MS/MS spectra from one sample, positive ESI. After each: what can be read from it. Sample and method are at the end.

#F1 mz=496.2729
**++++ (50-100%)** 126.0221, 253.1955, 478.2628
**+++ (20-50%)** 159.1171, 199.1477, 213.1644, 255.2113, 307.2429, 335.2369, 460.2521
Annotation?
Composition C26H42NO6S+; not identified further. Likely class: Steroids and steroid derivatives. RT 3.0 min.
Fragment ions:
  478.2628: C26H40NO5S+
  460.2521: C26H38NO4S+
  335.2369: C24H31O+
  307.2429: C23H31+
  255.2113: C19H27+
  253.1955: C19H25+
  213.1644: C16H21+
  199.1477: C15H19+
  159.1171: C12H15+
  126.0221: C2H8NO3S+

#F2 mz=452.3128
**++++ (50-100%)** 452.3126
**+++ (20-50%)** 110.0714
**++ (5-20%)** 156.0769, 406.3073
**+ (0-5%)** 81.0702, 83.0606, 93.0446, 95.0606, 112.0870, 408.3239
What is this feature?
Likely formula C24H41N3O5 ([M+H]+, ion C24H42N3O5+). Likely class: Carboxylic acids and derivatives. RT 3.0 min.
Fragment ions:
  452.3126: C24H42N3O5+ precursor
  408.3239: C23H42N3O3+
  406.3073: C23H40N3O3+
  156.0769: C6H10N3O2+
  112.0870: C5H10N3+
  110.0714: C5H8N3+
  95.0606: C5H7N2+
  93.0446: C5H5N2+
  83.0606: C4H7N2+
Structure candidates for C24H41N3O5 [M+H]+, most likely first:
  O=C(O)CCCCCCCCCCCCCCCCC(=O)NC(Cc1cnc[nH]1)C(=O)O (in silico): 9%
  O=C(CCCCCCCC1OC1CCCCCCCCO)NC(Cc1cnc[nH]1)C(=O)O (in silico): 5%
  none of these: 86%

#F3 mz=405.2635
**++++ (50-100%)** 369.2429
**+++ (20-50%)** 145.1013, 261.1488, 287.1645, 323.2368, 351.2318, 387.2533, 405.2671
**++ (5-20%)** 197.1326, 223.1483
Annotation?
Composition C24H37O5+; not identified further. Likely class: Steroids and steroid derivatives. RT 3.1 min.
Fragment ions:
  405.2671: C24H37O5+ precursor
  387.2533: C24H35O4+
  369.2429: C24H33O3+
  351.2318: C24H31O2+
  323.2368: C23H31O+
  287.1645: C18H23O3+
  261.1488: C16H21O3+
  197.1326: C15H17+
  145.1013: C11H13+

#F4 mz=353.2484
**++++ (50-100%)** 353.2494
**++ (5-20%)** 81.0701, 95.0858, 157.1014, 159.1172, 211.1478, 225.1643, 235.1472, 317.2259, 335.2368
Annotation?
Composition C24H33O2+; not identified further. Possibly formed in the source. RT 3.1 min.
Fragment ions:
  353.2494: C24H33O2+ precursor
  335.2368: C24H31O+
  317.2259: C24H29+
  225.1643: C17H21+
  211.1478: C16H19+
  159.1172: C12H15+
  157.1014: C12H13+
  95.0858: C7H11+
  81.0701: C6H9+

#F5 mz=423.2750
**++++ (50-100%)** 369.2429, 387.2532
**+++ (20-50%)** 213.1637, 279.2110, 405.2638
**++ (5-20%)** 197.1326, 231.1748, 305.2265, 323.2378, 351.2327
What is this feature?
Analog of 3-alpha-7-beta-12-keto (CC(CCC(=O)O)C1CCC2C3C(O)CC4CC(O)CCC4(C)C3CC(=O)C12C); mass difference +15.9949, +O. 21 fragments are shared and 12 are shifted. Likely C24H38O6, observed as [M+H]+. Treat the relationship as a lead only. RT 3.1 min.
Fragment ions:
  405.2638: C24H37O5+
  387.2532: C24H35O4+
  369.2429: C24H33O3+
  351.2327: C24H31O2+
  323.2378: C23H31O+
  231.1748: C16H23O+
  213.1637: C16H21+
  197.1326: C15H17+

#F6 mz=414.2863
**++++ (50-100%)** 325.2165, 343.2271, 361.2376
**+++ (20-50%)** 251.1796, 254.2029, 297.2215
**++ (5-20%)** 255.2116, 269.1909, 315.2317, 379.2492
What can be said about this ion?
Likely formula C22H36O6 ([M+NH4]+, ion C22H40NO6+). RT 3.1 min.
Fragment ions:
  379.2492: C22H35O5+
  361.2376: C22H33O4+
  343.2271: C22H31O3+
  325.2165: C22H29O2+
  315.2317: C21H31O2+
  297.2215: C21H29O+
  269.1909: C19H25O+
  255.2116: C19H27+
  254.2029: C19H26+•
  251.1796: C19H23+

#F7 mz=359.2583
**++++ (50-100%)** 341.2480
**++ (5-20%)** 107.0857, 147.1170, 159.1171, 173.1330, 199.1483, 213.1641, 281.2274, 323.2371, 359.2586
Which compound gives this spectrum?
Composition C23H35O3+; not identified further. Likely class: Steroids and steroid derivatives. RT 3.2 min.
Fragment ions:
  359.2586: C23H35O3+ precursor
  341.2480: C23H33O2+
  323.2371: C23H31O+
  281.2274: C21H29+
  213.1641: C16H21+
  199.1483: C15H19+
  173.1330: C13H17+
  159.1171: C12H15+
  147.1170: C11H15+
  107.0857: C8H11+

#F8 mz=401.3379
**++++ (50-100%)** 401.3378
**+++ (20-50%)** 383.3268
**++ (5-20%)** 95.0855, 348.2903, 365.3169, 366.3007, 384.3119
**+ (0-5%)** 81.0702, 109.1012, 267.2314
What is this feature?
Likely formula C22H44N2O4 ([M+H]+, ion C22H45N2O4+). RT 3.2 min.
Fragment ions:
  401.3378: C22H45N2O4+ precursor
  384.3119: C22H42NO4+
  383.3268: C22H43N2O3+
  366.3007: C22H40NO3+
  365.3169: C22H41N2O2+
  348.2903: C22H38NO2+
  267.2314: C17H31O2+
  109.1012: C8H13+
  95.0855: C7H11+
  81.0702: C6H9+

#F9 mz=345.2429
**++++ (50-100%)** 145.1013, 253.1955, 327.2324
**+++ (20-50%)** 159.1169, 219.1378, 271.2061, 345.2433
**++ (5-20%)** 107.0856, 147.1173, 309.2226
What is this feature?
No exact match. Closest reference: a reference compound, CC1(C(=O)O)CCCC2(C)C1CCC13CC(CCC21)C1(CO)OC31 ([M+H-H2O]+ 317.2111), shifted by +28.0313 (+C2H4). 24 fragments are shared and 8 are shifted. That gives C22H33O3+. The scaffold is a hypothesis. RT 3.3 min.
Fragment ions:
  345.2433: C22H33O3+ precursor
  327.2324: C22H31O2+
  309.2226: C22H29O+
  271.2061: C19H27O+
  253.1955: C19H25+
  159.1169: C12H15+
  147.1173: C11H15+
  145.1013: C11H13+
  107.0856: C8H11+

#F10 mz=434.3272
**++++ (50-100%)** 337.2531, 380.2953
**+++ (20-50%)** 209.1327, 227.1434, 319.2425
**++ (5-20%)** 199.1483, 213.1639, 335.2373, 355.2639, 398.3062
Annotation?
Composition C26H44NO4+; not identified further. RT 3.3 min.
Fragment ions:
  398.3062: C26H40NO2+
  380.2953: C26H38NO+
  355.2639: C24H35O2+
  337.2531: C24H33O+
  335.2373: C24H31O+
  319.2425: C24H31+
  227.1434: C16H19O+
  213.1639: C16H21+
  209.1327: C16H17+
  199.1483: C15H19+

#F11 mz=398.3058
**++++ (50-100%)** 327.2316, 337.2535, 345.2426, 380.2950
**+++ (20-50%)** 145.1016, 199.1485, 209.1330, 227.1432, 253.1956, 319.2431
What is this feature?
Composition C26H40NO2+; not identified further. Likely class: Steroids and steroid derivatives. Possibly an in-source product of F10. RT 3.3 min.
Fragment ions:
  380.2950: C26H38NO+
  337.2535: C24H33O+
  327.2316: C22H31O2+
  319.2431: C24H31+
  253.1956: C19H25+
  227.1432: C16H19O+
  209.1330: C16H17+
  199.1485: C15H19+
  145.1016: C11H13+

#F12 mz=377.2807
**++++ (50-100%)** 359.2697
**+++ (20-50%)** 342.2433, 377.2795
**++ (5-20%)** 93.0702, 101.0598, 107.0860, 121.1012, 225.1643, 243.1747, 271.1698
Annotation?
Likely formula C22H36N2O3 ([M+H]+, ion C22H37N2O3+). RT 3.3 min.
Fragment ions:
  377.2795: C22H37N2O3+ precursor
  359.2697: C22H35N2O2+
  342.2433: C22H32NO2+
  243.1747: C17H23O+
  121.1012: C9H13+
  107.0860: C8H11+
  101.0598: C5H9O2+
  93.0702: C7H9+

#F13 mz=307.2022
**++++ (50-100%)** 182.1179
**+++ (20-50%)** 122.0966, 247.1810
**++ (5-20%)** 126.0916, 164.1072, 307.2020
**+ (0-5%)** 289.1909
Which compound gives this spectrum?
Ion formula probably C17H27N2O3+. RT 3.3 min.
Fragment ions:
  307.2020: C17H27N2O3+ precursor
  247.1810: C15H23N2O+
  182.1179: C10H16NO2+
  164.1072: C10H14NO+
  126.0916: C7H12NO+
  122.0966: C8H12N+

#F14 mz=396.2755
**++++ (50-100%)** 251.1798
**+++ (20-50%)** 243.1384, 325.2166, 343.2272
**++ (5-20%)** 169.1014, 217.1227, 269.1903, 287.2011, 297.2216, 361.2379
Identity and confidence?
Likely formula C22H34O5 ([M+NH4]+, ion C22H38NO5+). Likely class: Steroids and steroid derivatives. RT 3.4 min.
Fragment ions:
  361.2379: C22H33O4+
  343.2272: C22H31O3+
  325.2166: C22H29O2+
  297.2216: C21H29O+
  287.2011: C19H27O2+
  269.1903: C19H25O+
  251.1798: C19H23+
  217.1227: C14H17O2+
  169.1014: C13H13+
Structure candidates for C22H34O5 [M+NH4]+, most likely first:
  CC(C(=O)O)C1CCC2C3C(O)CC4CC(O)CCC4(C)C3CC(=O)C12C: 15%
  none of these: 85%

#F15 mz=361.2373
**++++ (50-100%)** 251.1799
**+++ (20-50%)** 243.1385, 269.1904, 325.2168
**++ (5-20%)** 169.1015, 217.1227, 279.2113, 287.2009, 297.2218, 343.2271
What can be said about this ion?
Composition C22H33O4+; not identified further. RT 3.4 min.
Fragment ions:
  343.2271: C22H31O3+
  325.2168: C22H29O2+
  297.2218: C21H29O+
  287.2009: C19H27O2+
  279.2113: C21H27+
  269.1904: C19H25O+
  251.1799: C19H23+
  243.1385: C16H19O2+
  217.1227: C14H17O2+
  169.1015: C13H13+

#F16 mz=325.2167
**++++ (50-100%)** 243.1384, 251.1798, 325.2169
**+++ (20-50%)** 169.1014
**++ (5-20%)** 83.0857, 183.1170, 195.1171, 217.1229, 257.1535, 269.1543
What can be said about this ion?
Composition C22H29O2+; not identified further. Co-elutes with F14, which gives this ion as a fragment: possibly formed in the source. RT 3.4 min.
Fragment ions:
  325.2169: C22H29O2+ precursor
  269.1543: C18H21O2+
  257.1535: C17H21O2+
  251.1798: C19H23+
  243.1384: C16H19O2+
  217.1229: C14H17O2+
  195.1171: C15H15+
  183.1170: C14H15+
  169.1014: C13H13+
  83.0857: C6H11+

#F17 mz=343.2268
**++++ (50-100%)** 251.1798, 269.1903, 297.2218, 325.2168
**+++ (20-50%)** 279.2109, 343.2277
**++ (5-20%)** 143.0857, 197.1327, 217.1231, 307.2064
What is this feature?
Composition C22H31O3+; not identified further. May be an in-source fragment of F14. RT 3.4 min.
Fragment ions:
  343.2277: C22H31O3+ precursor
  325.2168: C22H29O2+
  307.2064: C22H27O+
  297.2218: C21H29O+
  279.2109: C21H27+
  269.1903: C19H25O+
  251.1798: C19H23+
  217.1231: C14H17O2+
  197.1327: C15H17+
  143.0857: C11H11+

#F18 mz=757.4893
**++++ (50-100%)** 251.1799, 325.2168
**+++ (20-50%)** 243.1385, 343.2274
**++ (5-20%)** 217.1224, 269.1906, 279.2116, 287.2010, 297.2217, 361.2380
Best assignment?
Composition C44H69O10+; not identified further. RT 3.4 min.
Fragment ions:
  361.2380: C22H33O4+
  343.2274: C22H31O3+
  325.2168: C22H29O2+
  297.2217: C21H29O+
  287.2010: C19H27O2+
  279.2116: C21H27+
  269.1906: C19H25O+
  251.1799: C19H23+
  243.1385: C16H19O2+
  217.1224: C14H17O2+
Structure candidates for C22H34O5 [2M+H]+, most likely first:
  CC(C(=O)O)C1CCC2C3C(O)CC4CC(O)CCC4(C)C3CC(=O)C12C: 14%
  CC(C(=O)O)C1CCC2C3C(=O)CC4CC(O)CCC4(C)C3C(O)CC12C: 3%
  none of these: 83%

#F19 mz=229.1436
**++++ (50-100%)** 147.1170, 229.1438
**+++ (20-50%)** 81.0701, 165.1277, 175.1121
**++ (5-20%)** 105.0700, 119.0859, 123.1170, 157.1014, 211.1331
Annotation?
Level 3: C12H20O4 | [M+H]+ | FA 12:2;O2 or isomer. RT 3.4 min.
Fragment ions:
  229.1438: C12H21O4+ precursor
  175.1121: C12H15O+
  165.1277: C11H17O+
  157.1014: C12H13+
  147.1170: C11H15+
  123.1170: C9H15+
  119.0859: C9H11+
  105.0700: C8H9+
  81.0701: C6H9+

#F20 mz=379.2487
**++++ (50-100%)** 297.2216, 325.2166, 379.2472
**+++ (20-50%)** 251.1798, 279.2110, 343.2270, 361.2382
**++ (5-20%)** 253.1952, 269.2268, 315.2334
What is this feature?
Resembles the [M+H]+ spectrum of 3a-7,12-diketo-cholanic-acid (CC(CCC(=O)O)C1CCC2C3C(=O)CC4CC(O)CCC4(C)C3CC(=O)C12C, m/z 405.2636); the precursor differs by -C2H2. (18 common, 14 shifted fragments) Likely C22H34O5, observed as [M+H]+. The link is tentative. RT 3.5 min.
Fragment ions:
  379.2472: C22H35O5+ precursor
  361.2382: C22H33O4+
  343.2270: C22H31O3+
  325.2166: C22H29O2+
  315.2334: C21H31O2+
  297.2216: C21H29O+
  279.2110: C21H27+

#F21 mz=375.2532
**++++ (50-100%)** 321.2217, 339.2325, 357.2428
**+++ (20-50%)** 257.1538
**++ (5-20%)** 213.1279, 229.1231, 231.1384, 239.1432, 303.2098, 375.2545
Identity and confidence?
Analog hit: a known compound | CC(C=CC(=O)O)C1CCC2C3C(O)C(O)C4CC(O)CCC4(C)C3CCC12C | [M+H-H2O]+ | delta -14.0157 | -CH2. (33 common, 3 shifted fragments) Ion formula C23H35O4+. The link is tentative. RT 3.5 min.
Fragment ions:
  375.2545: C23H35O4+ precursor
  357.2428: C23H33O3+
  339.2325: C23H31O2+
  321.2217: C23H29O+
  257.1538: C17H21O2+
  231.1384: C15H19O2+
  229.1231: C15H17O2+
  213.1279: C15H17O+

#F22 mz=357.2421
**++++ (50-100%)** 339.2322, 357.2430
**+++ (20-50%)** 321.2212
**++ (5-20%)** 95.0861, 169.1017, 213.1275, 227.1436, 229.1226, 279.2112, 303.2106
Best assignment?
Composition C23H33O3+; not identified further. Likely class: Steroids and steroid derivatives. Possibly an in-source product of F21. RT 3.5 min.
Fragment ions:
  357.2430: C23H33O3+ precursor
  339.2322: C23H31O2+
  321.2212: C23H29O+
  303.2106: C23H27+
  279.2112: C21H27+
  229.1226: C15H17O2+
  227.1436: C16H19O+
  213.1275: C15H17O+
  169.1017: C13H13+
  95.0861: C7H11+

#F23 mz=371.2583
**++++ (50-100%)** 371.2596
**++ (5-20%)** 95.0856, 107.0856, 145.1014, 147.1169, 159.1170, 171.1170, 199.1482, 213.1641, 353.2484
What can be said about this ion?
Composition C24H35O3+; not identified further. Likely class: Steroids and steroid derivatives. Possibly formed in the source. RT 3.5 min.
Fragment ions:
  371.2596: C24H35O3+ precursor
  353.2484: C24H33O2+
  213.1641: C16H21+
  199.1482: C15H19+
  171.1170: C13H15+
  159.1170: C12H15+
  147.1169: C11H15+
  145.1014: C11H13+
  107.0856: C8H11+
  95.0856: C7H11+

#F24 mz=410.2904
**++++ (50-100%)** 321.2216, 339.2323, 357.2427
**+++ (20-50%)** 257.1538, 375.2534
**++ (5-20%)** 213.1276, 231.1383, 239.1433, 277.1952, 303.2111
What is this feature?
Likely formula C23H36O5 ([M+NH4]+, ion C23H40NO5+). Likely class: Steroids and steroid derivatives. RT 3.5 min.
Fragment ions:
  375.2534: C23H35O4+
  357.2427: C23H33O3+
  339.2323: C23H31O2+
  321.2216: C23H29O+
  277.1952: C21H25+
  213.1276: C15H17O+
Structure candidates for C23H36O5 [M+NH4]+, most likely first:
  CC(CC(=O)O)C1CCC2C3C(=O)CC4CC(O)CCC4(C)C3CC(O)C12C: 48%
  CC12CCC(O)CC1CC(=O)C1C2CC(O)C2(C)C(CCCC(=O)O)CCC12: 5%
  CC(CCC(=O)O)C1CCC2C3C(O)CC4CC(O)CCC4(C)C3CC3OC312: 4%
  none of these: 43%

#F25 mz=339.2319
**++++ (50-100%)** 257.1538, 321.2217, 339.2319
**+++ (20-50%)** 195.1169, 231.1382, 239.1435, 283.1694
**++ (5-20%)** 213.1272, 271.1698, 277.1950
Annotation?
Ion formula probably C23H31O2+. Co-elutes with F21, which gives this ion as a fragment: possibly formed in the source. RT 3.5 min.
Fragment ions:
  339.2319: C23H31O2+ precursor
  321.2217: C23H29O+
  283.1694: C19H23O2+
  277.1950: C21H25+
  271.1698: C18H23O2+
  257.1538: C17H21O2+
  239.1435: C17H19O+
  231.1382: C15H19O2+
  213.1272: C15H17O+
  195.1169: C15H15+

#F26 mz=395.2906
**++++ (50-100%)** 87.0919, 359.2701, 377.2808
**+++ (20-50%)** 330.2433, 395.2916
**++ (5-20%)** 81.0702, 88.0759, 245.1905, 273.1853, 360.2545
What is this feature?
Likely formula C22H38N2O4 ([M+H]+, ion C22H39N2O4+). RT 3.5 min.
Fragment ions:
  395.2916: C22H39N2O4+ precursor
  377.2808: C22H37N2O3+
  360.2545: C22H34NO3+
  359.2701: C22H35N2O2+
  330.2433: C21H32NO2+
  245.1905: C17H25O+
  88.0759: C4H10NO+
  87.0919: C4H11N2+
  81.0702: C6H9+

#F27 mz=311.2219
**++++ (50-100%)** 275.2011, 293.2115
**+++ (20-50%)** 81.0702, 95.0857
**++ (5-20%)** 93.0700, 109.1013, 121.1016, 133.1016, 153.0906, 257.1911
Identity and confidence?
Composition C18H31O4+; not identified further. Likely class: Fatty Acyls. RT 3.5 min.
Fragment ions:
  293.2115: C18H29O3+
  275.2011: C18H27O2+
  257.1911: C18H25O+
  153.0906: C9H13O2+
  133.1016: C10H13+
  121.1016: C9H13+
  109.1013: C8H13+
  95.0857: C7H11+
  93.0700: C7H9+
  81.0702: C6H9+

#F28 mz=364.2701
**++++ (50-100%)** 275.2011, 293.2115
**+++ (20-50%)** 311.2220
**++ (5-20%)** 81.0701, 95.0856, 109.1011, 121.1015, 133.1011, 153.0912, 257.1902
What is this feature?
Likely formula C18H34O6 ([M+NH4]+, ion C18H38NO6+). Likely class: Fatty Acyls. RT 3.5 min.
Fragment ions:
  311.2220: C18H31O4+
  293.2115: C18H29O3+
  275.2011: C18H27O2+
  153.0912: C9H13O2+
  133.1011: C10H13+
  121.1015: C9H13+
  109.1011: C8H13+
  95.0856: C7H11+
  81.0701: C6H9+
Structure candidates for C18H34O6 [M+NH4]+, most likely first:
  Phloionic acid, O=C(O)CCCCCCCC(O)C(O)CCCCCCCC(=O)O: 46%
  none of these: 54%

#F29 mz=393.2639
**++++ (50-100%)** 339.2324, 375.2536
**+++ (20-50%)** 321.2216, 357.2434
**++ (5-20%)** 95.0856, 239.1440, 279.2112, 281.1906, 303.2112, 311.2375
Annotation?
Likely formula C23H36O5 ([M+H]+, ion C23H37O5+). RT 3.5 min.
Fragment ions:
  375.2536: C23H35O4+
  357.2434: C23H33O3+
  339.2324: C23H31O2+
  321.2216: C23H29O+
  311.2375: C22H31O+
  303.2112: C23H27+
  281.1906: C20H25O+
  279.2112: C21H27+
  95.0856: C7H11+
Structure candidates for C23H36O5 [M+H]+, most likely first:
  CC(CC(=O)O)C1CCC2C3C(=O)CC4CC(O)CCC4(C)C3CC(O)C12C: 17%
  20,22-dihydrodigoxigenin, CC12CCC(O)CC1CCC1C2CC(O)C2(C)C(C3COC(=O)C3)CCC12O: 12%
  none of these: 71%

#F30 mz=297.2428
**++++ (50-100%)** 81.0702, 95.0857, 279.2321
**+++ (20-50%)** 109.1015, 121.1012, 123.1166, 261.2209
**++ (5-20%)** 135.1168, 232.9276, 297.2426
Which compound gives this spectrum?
Composition C18H33O3+; not identified further. RT 3.6 min.
Fragment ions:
  297.2426: C18H33O3+ precursor
  279.2321: C18H31O2+
  261.2209: C18H29O+
  135.1168: C10H15+
  123.1166: C9H15+
  121.1012: C9H13+
  109.1015: C8H13+
  95.0857: C7H11+
  81.0702: C6H9+

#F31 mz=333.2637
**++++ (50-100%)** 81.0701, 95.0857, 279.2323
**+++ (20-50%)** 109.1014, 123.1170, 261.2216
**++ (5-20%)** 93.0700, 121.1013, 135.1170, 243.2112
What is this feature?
Likely formula C18H36O5 ([M+H]+, ion C18H37O5+). RT 3.6 min.
Fragment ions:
  279.2323: C18H31O2+
  261.2216: C18H29O+
  243.2112: C18H27+
  135.1170: C10H15+
  123.1170: C9H15+
  121.1013: C9H13+
  109.1014: C8H13+
  95.0857: C7H11+
  93.0700: C7H9+
  81.0701: C6H9+

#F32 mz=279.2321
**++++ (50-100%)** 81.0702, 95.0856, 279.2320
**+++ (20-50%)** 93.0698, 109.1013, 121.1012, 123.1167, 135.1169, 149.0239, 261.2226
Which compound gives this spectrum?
Composition C18H31O2+; not identified further. Likely class: Fatty Acyls. Possibly formed in the source. May be an in-source fragment of F30. RT 3.6 min.
Fragment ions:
  279.2320: C18H31O2+ precursor
  261.2226: C18H29O+
  135.1169: C10H15+
  123.1167: C9H15+
  121.1012: C9H13+
  109.1013: C8H13+
  95.0856: C7H11+
  93.0698: C7H9+
  81.0702: C6H9+

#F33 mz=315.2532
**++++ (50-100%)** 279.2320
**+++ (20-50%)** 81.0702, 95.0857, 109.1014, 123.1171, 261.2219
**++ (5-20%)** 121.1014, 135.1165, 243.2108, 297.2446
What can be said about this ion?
Likely formula C18H34O4 ([M+H]+, ion C18H35O4+). RT 3.6 min.
Fragment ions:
  279.2320: C18H31O2+
  261.2219: C18H29O+
  243.2108: C18H27+
  135.1165: C10H15+
  123.1171: C9H15+
  121.1014: C9H13+
  109.1014: C8H13+
  95.0857: C7H11+
  81.0702: C6H9+
Structure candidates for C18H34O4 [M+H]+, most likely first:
  18-hydroxy-(9,10)-epoxy-octadecanoate, O=C(O)CCCCCCCC1OC1CCCCCCCCO: 10%
  none of these: 90%

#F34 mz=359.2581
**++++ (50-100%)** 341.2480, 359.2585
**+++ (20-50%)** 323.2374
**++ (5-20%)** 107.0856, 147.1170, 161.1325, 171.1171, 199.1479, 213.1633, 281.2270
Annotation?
Composition C23H35O3+; not identified further. Likely class: Steroids and steroid derivatives. RT 3.6 min.
Fragment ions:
  359.2585: C23H35O3+ precursor
  341.2480: C23H33O2+
  323.2374: C23H31O+
  281.2270: C21H29+
  213.1633: C16H21+
  199.1479: C15H19+
  171.1171: C13H15+
  161.1325: C12H17+
  147.1170: C11H15+
  107.0856: C8H11+

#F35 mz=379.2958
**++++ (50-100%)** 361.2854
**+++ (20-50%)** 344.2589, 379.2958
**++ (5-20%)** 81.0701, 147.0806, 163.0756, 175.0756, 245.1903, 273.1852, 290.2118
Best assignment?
Likely formula C22H38N2O3 ([M+H]+, ion C22H39N2O3+). RT 3.6 min.
Fragment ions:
  379.2958: C22H39N2O3+ precursor
  361.2854: C22H37N2O2+
  344.2589: C22H34NO2+
  290.2118: C18H28NO2+
  245.1903: C17H25O+
  175.0756: C11H11O2+
  163.0756: C10H11O2+
  147.0806: C10H11O+
  81.0701: C6H9+

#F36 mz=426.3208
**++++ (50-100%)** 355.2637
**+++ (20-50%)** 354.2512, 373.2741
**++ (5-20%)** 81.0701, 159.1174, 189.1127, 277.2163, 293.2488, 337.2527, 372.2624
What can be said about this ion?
C24H40O5, [M+NH4]+: cholic acid or an isomer (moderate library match). C12C(O)CC3CC(O)CCC3(C)C1CC(O)C1(C)C(C(C)CCC(=O)O)CCC21. RT 3.6 min.
Fragment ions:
  373.2741: C24H37O3+
  355.2637: C24H35O2+
  337.2527: C24H33O+
  159.1174: C12H15+
  81.0701: C6H9+

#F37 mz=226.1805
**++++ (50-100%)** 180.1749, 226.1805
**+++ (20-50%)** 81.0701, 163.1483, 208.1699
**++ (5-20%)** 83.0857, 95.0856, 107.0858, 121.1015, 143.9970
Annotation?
Composition C13H24NO2+; not identified further. RT 3.7 min.
Fragment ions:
  226.1805: C13H24NO2+ precursor
  208.1699: C13H22NO+
  180.1749: C12H22N+
  163.1483: C12H19+
  121.1015: C9H13+
  107.0858: C8H11+
  95.0856: C7H11+
  83.0857: C6H11+
  81.0701: C6H9+

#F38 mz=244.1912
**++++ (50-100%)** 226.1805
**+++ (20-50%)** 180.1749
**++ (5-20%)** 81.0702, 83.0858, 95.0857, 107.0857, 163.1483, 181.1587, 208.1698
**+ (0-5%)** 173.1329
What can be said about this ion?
Likely formula C13H25NO3 ([M+H]+, ion C13H26NO3+). Likely class: Fatty Acyls. RT 3.7 min.
Fragment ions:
  226.1805: C13H24NO2+
  208.1698: C13H22NO+
  181.1587: C12H21O+
  180.1749: C12H22N+
  173.1329: C13H17+
  163.1483: C12H19+
  107.0857: C8H11+
  95.0857: C7H11+
  83.0858: C6H11+
  81.0702: C6H9+
Structure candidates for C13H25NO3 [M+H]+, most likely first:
  13-amino-13-oxotridecanoic acid, NC(=O)CCCCCCCCCCCC(=O)O (in silico): 21%
  none of these: 79%

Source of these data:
Sample origin: Mus musculus
Acquired on: Q Exactive
This injection: material: feces; extract: 50% methanol in water; method: LC-MS/MS positive mode, Q Exactive, C18
Data set: Sex differences in HCC mouse fecal
Tags: bile acids, cholestasis, sex differences, fecal
